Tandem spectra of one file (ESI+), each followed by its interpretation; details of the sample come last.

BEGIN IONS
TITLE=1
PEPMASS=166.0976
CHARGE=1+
166.0976 999 precursor
125.0713 661 C6H9N2O+ (loss of C2H3N)
107.0863 36
54.0468 28
52.9877 26
66.0461 26
END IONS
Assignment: The ion is C8H12N3O+. Confidence 0.97. Eluted at 0.2 min.

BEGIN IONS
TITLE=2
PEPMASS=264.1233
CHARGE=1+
264.1231 999 precursor
144.0656 878 C6H10NO3+ (loss of C8H8O)
196.0973 89 C10H14NO3+ (loss of C4H4O)
218.1173 55
246.1128 55 C14H16NO3+ (loss of H2O)
190.0707 48
222.1124 42 C12H16NO3+ (loss of C2H2O)
218.0816 37 C12H12NO3+ (loss of C2H6O)
236.0920 32
220.1325 28
END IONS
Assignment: C14H18NO4+; most likely C14H17NO4 as [M+H]+. No structure assigned. Confidence 0.75. Eluted at 1.2 min.
Structure candidates for C14H17NO4 [M+H]+, most likely first: 2-morpholin-4-yl-4-oxo-4-phenylbutanoic acid, O=C(CC(C(=O)O)N1CCOCC1)c1ccccc1, p=0.31 | other, p=0.69

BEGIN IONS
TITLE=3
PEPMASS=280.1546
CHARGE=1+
280.1549 999 precursor
138.1282 104 C9H16N+ (loss of C6H6O4)
262.1075 93
262.1444 69 C15H20NO3+ (loss of H2O)
220.1338 52 C13H18NO2+ (loss of C2H4O2)
178.1231 40 C11H16NO+ (loss of C4H6O3)
188.0704 32
234.1135 30 C13H16NO3+ (loss of C2H6O)
235.1075 28
244.0966 26
END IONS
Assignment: The ion is C15H22NO4+. Confidence 0.98. Eluted at 1.2 min.

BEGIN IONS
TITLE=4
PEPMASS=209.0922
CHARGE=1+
209.0925 999 precursor
191.0824 189 C10H11N2O2+ (loss of H2O)
191.1181 75
164.0707 41 C9H10NO2+ (loss of CH3NO)
93.0705 39 C7H9+ (loss of C3H4N2O3)
103.0394 37 C4H7O3+ (loss of C6H6N2)
87.0445 34 C4H7O2+ (loss of C6H6N2O)
135.0444 32 C8H7O2+ (loss of C2H6N2O)
135.0808 31 C9H11O+ (loss of CH2N2O2)
167.0824 30 C8H11N2O2+ (loss of C2H2O)
END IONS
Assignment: The ion is C10H13N2O3+. Confidence 1.00. Eluted at 1.3 min.
Structure candidates for C10H12N2O3 [M+H]+, most likely first: Allobarbital, C=CCC1(CC=C)C(=O)NC(=O)NC1=O, p=0.36 | other, p=0.64

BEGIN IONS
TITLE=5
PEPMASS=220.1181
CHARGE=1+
90.0555 999 C3H8NO2+ (loss of C6H10O3)
202.1067 250
184.0973 175 C9H14NO3+ (loss of 2 H2O)
124.0759 156 C7H10NO+ (loss of C2H8O4)
116.0347 155 C4H6NO3+ (loss of C5H12O2)
142.0865 130 C7H12NO2+ (loss of C2H6O3)
72.0449 129 C3H6NO+ (loss of C6H12O4)
98.0240 111 C4H4NO2+ (loss of C5H14O3)
174.0916 97
103.0759 96 C5H11O2+ (loss of C4H7NO3)
END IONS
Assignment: C9H17NO5, seen as [M+H]+. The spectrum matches pantothenic acid, CC(C)(CO)C(O)C(=O)NCCC(=O)O (MSI level 2). Eluted at 1.4 min.

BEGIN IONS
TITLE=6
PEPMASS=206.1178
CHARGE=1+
206.1175 999 precursor
188.1073 102 C12H14NO+ (loss of H2O)
160.1120 67 C11H14N+ (loss of CH2O2)
116.0528 53
178.1231 41 C11H16NO+ (loss of CO)
145.0882 31 C10H11N+•
188.1429 27
164.0705 21 C9H10NO2+ (loss of C3H6)
132.0808 20 C9H10N+ (loss of C3H6O2)
178.0850 14
END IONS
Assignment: The ion is C12H16NO2+. Confidence 0.97. Eluted at 1.5 min.

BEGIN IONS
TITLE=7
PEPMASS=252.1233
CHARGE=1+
234.1126 999 C13H16NO3+ (loss of H2O)
252.1239 330 precursor
206.0810 85 C11H12NO3+ (loss of C2H6O)
178.0867 65 C10H12NO2+ (loss of C3H6O2)
206.1181 58 C12H16NO2+ (loss of CH2O2)
192.1025 55 C11H14NO2+ (loss of C2H4O2)
220.0966 47 C12H14NO3+ (loss of CH4O)
234.0757 43
104.1073 42 C5H14NO+ (loss of C8H4O3)
235.1075 41
END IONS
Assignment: C13H18NO4+; most likely C13H17NO4 as [M+H]+. No structure assigned. Confidence 0.91. Eluted at 1.5 min.

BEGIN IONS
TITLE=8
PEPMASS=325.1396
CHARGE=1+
325.1396 999 precursor
307.1291 599 C15H19N2O5+ (loss of H2O)
307.0899 348
293.1607 293
122.0716 240
289.1179 238
123.0798 237
279.1335 233
74.0970 197 C4H12N+
261.1219 178
END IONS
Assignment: The ion is C15H21N2O6+. Confidence 0.91. Eluted at 1.5 min.

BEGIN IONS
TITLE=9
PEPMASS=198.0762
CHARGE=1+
170.0812 999 C8H12NO3+ (loss of CO)
124.0759 707 C7H10NO+ (loss of C2H2O3)
198.0759 649 precursor
180.0652 183 C9H10NO3+ (loss of H2O)
152.0703 157 C8H10NO2+ (loss of CH2O2)
112.0762 123 C6H10NO+ (loss of C3H2O3)
81.0705 79 C6H9+ (loss of C3H3NO4)
180.1023 77
142.1594 75
142.0865 75 C7H12NO2+ (loss of C2O2)
END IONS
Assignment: The ion is C9H12NO4+. Confidence 1.00. Eluted at 1.6 min.

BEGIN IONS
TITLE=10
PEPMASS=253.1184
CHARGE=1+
253.1190 999 precursor
235.1087 283 C12H15N2O3+ (loss of H2O)
207.1157 175
124.0758 159 C7H10NO+ (loss of C5H7NO3)
191.1184 131 C11H15N2O+ (loss of CH2O3)
208.0970 107 C11H14NO3+ (loss of CH3NO)
209.1288 107 C11H17N2O2+ (loss of CO2)
180.1023 106 C10H14NO2+ (loss of C2H3NO2)
161.0962 95 C11H13O+ (loss of CH4N2O3)
137.0591 88
END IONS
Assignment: The ion is C12H17N2O4+. Confidence 0.97. Eluted at 1.7 min.
Structure candidates for C12H16N2O4 [M+H]+, most likely first: CN1C(=O)NC(=O)C(C)(C2=CC(O)CCC2)C1=O, p=0.07 | 3-Hydroxyhexobarbital, CN1C(=O)N(O)C(=O)C(C)(C2=CCCCC2)C1=O, p=0.06 | other, p=0.87

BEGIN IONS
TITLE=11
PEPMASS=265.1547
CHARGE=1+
265.1548 999 precursor
247.1443 784 C14H19N2O2+ (loss of H2O)
219.1504 292 C13H19N2O+ (loss of CH2O2)
247.1093 123
229.1346 123 C14H17N2O+ (loss of 2 H2O)
159.0802 50 C11H11O+ (loss of C3H10N2O2)
219.1118 47
248.0916 44
229.0971 44
173.0961 44 C12H13O+ (loss of C2H8N2O2)
END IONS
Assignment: The ion is C14H21N2O3+. Confidence 0.99. Eluted at 2.0 min.

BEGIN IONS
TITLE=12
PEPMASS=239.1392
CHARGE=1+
239.1392 999 precursor
153.0659 193 C7H9N2O2+ (loss of C5H10O)
124.1123 110 C8H14N+ (loss of C4H5NO3)
89.0603 104
177.1033 94 C10H13N2O+ (loss of C2H6O2)
195.1134 61 C10H15N2O2+ (loss of C2H4O)
193.0858 54 C11H13O3+ (loss of CH6N2)
221.1281 51
105.0702 44 C8H9+ (loss of C4H10N2O3)
175.0753 43 C11H11O2+ (loss of CH8N2O)
END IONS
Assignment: C12H19N2O3+; most likely C12H18N2O3 as [M+H]+. No structure assigned. Confidence 0.75. Eluted at 2.1 min.

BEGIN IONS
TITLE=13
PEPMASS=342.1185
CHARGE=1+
74.0970 999 C4H12N+
103.0395 450 C4H7O3+
89.0602 340 C4H9O2+
306.0982 264 C15H16NO6+ (loss of 2 H2O)
324.1090 194 C15H18NO7+ (loss of H2O)
278.1035 184 C14H16NO5+ (loss of CH2O2 + H2O)
296.1138 156 C14H18NO6+ (loss of CH2O2)
87.0445 145 C4H7O2+
297.1495 133
306.1343 110
END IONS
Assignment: Ion formula probably C15H20NO8+. Confidence 0.60. Eluted at 2.2 min.

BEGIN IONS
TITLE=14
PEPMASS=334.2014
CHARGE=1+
334.2023 999 precursor
74.0971 107 C4H12N+
236.1644 71 C14H22NO2+ (loss of C5H6O2)
316.1234 40
316.1922 37 C19H26NO3+ (loss of H2O)
288.1268 33
316.1588 23
124.0766 22 C7H10NO+
110.0605 20 C6H8NO+
288.1969 20 C18H26NO2+ (loss of CH2O2)
END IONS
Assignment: The ion is C19H28NO4+. Confidence 0.96. Eluted at 2.2 min.

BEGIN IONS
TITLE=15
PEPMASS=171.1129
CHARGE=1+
171.1131 999 precursor
89.0715 377 C3H9N2O+ (loss of C5H6O)
72.0450 317 C3H6NO+ (loss of C5H9NO)
83.0862 94 C6H11+ (loss of C2H4N2O2)
126.0917 76 C7H12NO+ (loss of CH3NO)
108.0812 64 C7H10N+ (loss of CH5NO2)
156.0914 41
55.0549 34 C4H7+ (loss of C4H8N2O2)
81.0707 31 C6H9+ (loss of C2H6N2O2)
143.0856 29
END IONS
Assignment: The ion is C8H15N2O2+. Confidence 0.94. Eluted at 2.2 min.

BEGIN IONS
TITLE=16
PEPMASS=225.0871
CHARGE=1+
225.0873 999 precursor
161.0712 236 C9H9N2O+ (loss of CH2O2 + H2O)
179.0823 210 C9H11N2O2+ (loss of CH2O2)
207.0772 171 C10H11N2O3+ (loss of H2O)
180.0884 84
189.0673 38 C10H9N2O2+ (loss of 2 H2O)
133.0761 32 C8H9N2+ (loss of C2H4O4)
147.0555 31 C8H7N2O+ (loss of C2H6O3)
220.1913 24
119.0858 19 C9H11+ (loss of CH2N2O4)
END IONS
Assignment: The ion is C10H13N2O4+. Confidence 0.99. Eluted at 2.4 min.
Structure candidates for C10H12N2O4 [M+H]+, most likely first: 3-[5-(2-carboxyethyl)pyrazin-2-yl]propanoic acid, O=C(O)CCc1cnc(CCC(=O)O)cn1, p=0.21 | other, p=0.79

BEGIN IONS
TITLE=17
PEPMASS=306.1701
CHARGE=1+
306.1695 999 precursor
274.1440 275 C16H20NO3+ (loss of CH4O)
288.1597 267 C17H22NO3+ (loss of H2O)
96.0814 212 C6H10N+
256.1337 185 C16H18NO2+ (loss of CH6O2)
228.1389 177 C15H18NO+ (loss of C2H6O3)
260.2008 122
260.1648 95 C16H22NO2+ (loss of CH2O2)
288.1958 70
288.1241 61
END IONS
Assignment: C17H24NO4+; most likely C17H23NO4 as [M+H]+. No structure assigned. Confidence 0.85. Eluted at 2.6 min.

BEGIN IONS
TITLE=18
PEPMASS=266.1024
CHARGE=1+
266.1021 999 precursor
238.1075 623 C12H16NO4+ (loss of CO)
230.0810 300 C13H12NO3+ (loss of 2 H2O)
248.0909 297
202.0870 230 C12H12NO2+ (loss of CH2O2 + H2O)
220.0971 148 C12H14NO3+ (loss of CH2O2)
194.1172 143
174.0915 122 C11H12NO+ (loss of C2H4O4)
248.1279 114
204.1028 107 C12H14NO2+ (loss of CH2O3)
END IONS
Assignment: The ion is C13H16NO5+. Confidence 0.99. Eluted at 2.8 min.

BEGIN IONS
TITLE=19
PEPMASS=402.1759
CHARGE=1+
74.0970 999
89.0603 148 C4H9O2+
103.0390 128 C4H7O3+
57.0705 98 C4H9+
321.0946 57
349.1305 46
201.0902 45
303.3335 39
213.0905 37
273.8146 34
END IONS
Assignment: The ion is C18H28NO9+. This ion alone may not settle the call. Confidence 0.96. Eluted at 2.8 min.

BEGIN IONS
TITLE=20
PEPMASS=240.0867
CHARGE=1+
208.0607 999 C10H10NO4+ (loss of CH4O)
240.0862 444 precursor
222.0764 192 C11H12NO4+ (loss of H2O)
134.0601 167 C8H8NO+ (loss of C3H6O4)
162.0550 112 C9H8NO2+ (loss of C2H6O3)
180.0653 85 C9H10NO3+ (loss of C2H4O2)
222.1134 64
194.0807 42
194.1171 36
180.1021 33
END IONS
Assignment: C11H14NO5+; most likely C11H13NO5 as [M+H]+. No structure assigned. Confidence 0.97. Eluted at 2.9 min.

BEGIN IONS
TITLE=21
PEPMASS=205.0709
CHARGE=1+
85.0290 999 C4H5O2+ (loss of C4H8O4)
109.0288 739 C6H5O2+ (loss of C2H8O4)
127.0392 701 C6H7O3+ (loss of C2H6O3)
69.0341 690 C4H5O+ (loss of C4H8O5)
97.0290 598 C5H5O2+ (loss of C3H8O4)
159.0806 531
147.0556 466
81.0340 458 C5H5O+ (loss of C3H8O5)
159.1171 409
131.0858 397
END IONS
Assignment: The ion is C8H13O6+. Confidence 0.98. Eluted at 2.9 min.

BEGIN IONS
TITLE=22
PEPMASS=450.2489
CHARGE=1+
450.2490 999 precursor
74.0971 422 C4H12N+
124.0760 155 C7H10NO+
142.0868 100 C7H12NO2+
171.0894 91
432.2405 65 C24H34NO6+ (loss of H2O)
84.0454 55 C4H6NO+
50.0267 54
81.0700 50 C6H9+
414.1512 42
END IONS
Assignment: Ion formula probably C24H36NO7+. Confidence 0.61. Eluted at 3.0 min.

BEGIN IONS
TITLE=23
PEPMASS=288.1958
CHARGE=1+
288.1954 999 precursor
150.1278 439 C10H16N+ (loss of C8H10O2)
219.9637 37
218.1182 19 C13H16NO2+ (loss of C5H10)
219.9410 19
242.1241 17
270.1485 16
177.8279 13
182.9941 13
242.2800 12
END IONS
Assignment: The ion is C18H26NO2+. Confidence 0.91. Eluted at 3.0 min.

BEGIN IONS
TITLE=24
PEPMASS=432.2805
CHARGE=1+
89.0602 999 C4H9O2+
133.0861 455 C6H13O3+
74.0971 311
177.1124 80 C8H17O4+
87.0445 50 C4H7O2+
57.0708 28
END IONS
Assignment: The ion is C18H42NO10+. Confidence 1.00. Eluted at 3.1 min.

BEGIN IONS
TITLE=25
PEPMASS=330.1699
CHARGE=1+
330.1695 999 precursor
312.1600 254 C19H22NO3+ (loss of H2O)
270.1490 165 C17H20NO2+ (loss of C2H4O2)
74.0970 107 C4H12N+
294.1476 36
284.1645 27 C18H22NO2+ (loss of CH2O2)
150.0550 23 C8H8NO2+ (loss of C11H16O2)
242.1174 21 C15H16NO2+ (loss of C4H8O2)
268.1333 17 C17H18NO2+ (loss of C2H6O2)
133.1014 14 C10H13+ (loss of C9H11NO4)
END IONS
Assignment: The ion is C19H24NO4+. Confidence 1.00. Eluted at 3.1 min.

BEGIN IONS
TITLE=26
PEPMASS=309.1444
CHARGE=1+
246.1124 999 C14H16NO3+ (loss of CH5NO2)
218.1174 629 C13H16NO2+ (loss of C2H5NO3)
292.1176 471
309.1430 432 precursor
147.1170 318 C11H15+ (loss of C4H6N2O5)
291.1325 218
274.1088 210 C15H16NO4+ (loss of H2O + NH3)
201.0903 208
203.1056 207
245.1288 206 C14H17N2O2+ (loss of CH2O2 + H2O)
END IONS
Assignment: The ion is C15H21N2O5+. Confidence 0.99. Eluted at 3.1 min.

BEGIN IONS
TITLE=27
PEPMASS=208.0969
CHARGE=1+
208.0969 999 precursor
190.0861 290 C11H12NO2+ (loss of H2O)
148.0755 122 C9H10NO+ (loss of C2H4O2)
162.0911 46 C10H12NO+ (loss of CH2O2)
180.1016 40 C10H14NO2+ (loss of CO)
118.0648 20 C8H8N+ (loss of C3H6O3)
162.0543 18
180.0655 18 C9H10NO3+ (loss of C2H4)
149.9411 17
134.1055 17
END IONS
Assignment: The ion is C11H14NO3+. Confidence 1.00. Eluted at 3.2 min.

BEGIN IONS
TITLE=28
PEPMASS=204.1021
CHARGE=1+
130.0653 999 C9H8N+ (loss of C3H6O2)
204.1020 414 precursor
75.0446 209 C3H7O2+ (loss of C9H7N)
158.0607 28
96.0811 23
173.0842 23
END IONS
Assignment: The ion is C12H14NO2+. Confidence 0.99. Eluted at 3.3 min.

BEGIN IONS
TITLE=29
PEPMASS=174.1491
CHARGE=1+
69.0706 999 C5H9+ (loss of C4H11NO2)
139.1117 745 C9H15O+ (loss of H2O + NH3)
97.1016 682 C7H13+ (loss of C2H7NO2)
121.1015 613 C9H13+ (loss of 2 H2O + NH3)
132.0809 533
81.0705 434 C6H9+ (loss of C3H11NO2)
93.0704 433 C7H9+ (loss of C2H11NO2)
151.9403 316
95.0864 286 C7H11+ (loss of C2H9NO2)
118.0651 277
END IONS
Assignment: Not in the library, but it fragments like Allyl hexanoate (C=CCOC(=O)CCCCC) offset by +17.0265 = +H3N. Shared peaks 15, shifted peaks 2. Ion formula C9H20NO2+. The link is tentative. Eluted at 3.4 min.

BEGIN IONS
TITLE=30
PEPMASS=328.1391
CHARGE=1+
74.0971 999 C4H12N+
140.1070 623 C8H14NO+ (loss of C7H8O6)
217.9590 196
310.1296 159 C15H20NO6+ (loss of H2O)
218.1182 89 C13H16NO2+ (loss of C2H6O5)
110.0601 80 C6H8NO+
250.1059 78
109.0650 75 C7H9O+
153.0182 72 C7H5O4+ (loss of C8H17NO3)
292.1528 67
END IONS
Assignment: The ion is C15H22NO7+. Confidence 0.98. Eluted at 3.5 min.

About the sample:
Source given for the study: environmental samples
MS platform: Q Exactive HF
Preparation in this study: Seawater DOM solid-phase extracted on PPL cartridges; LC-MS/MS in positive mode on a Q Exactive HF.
Sample metadata: method: LC-MS/MS positive mode, Q Exactive HF; extract: PPL solid-phase extraction; setting: ocean cast 36; material: seawater dissolved organic matter
Study: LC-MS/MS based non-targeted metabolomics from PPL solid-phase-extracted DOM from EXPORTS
Keywords: DOM, LC-MS/MS
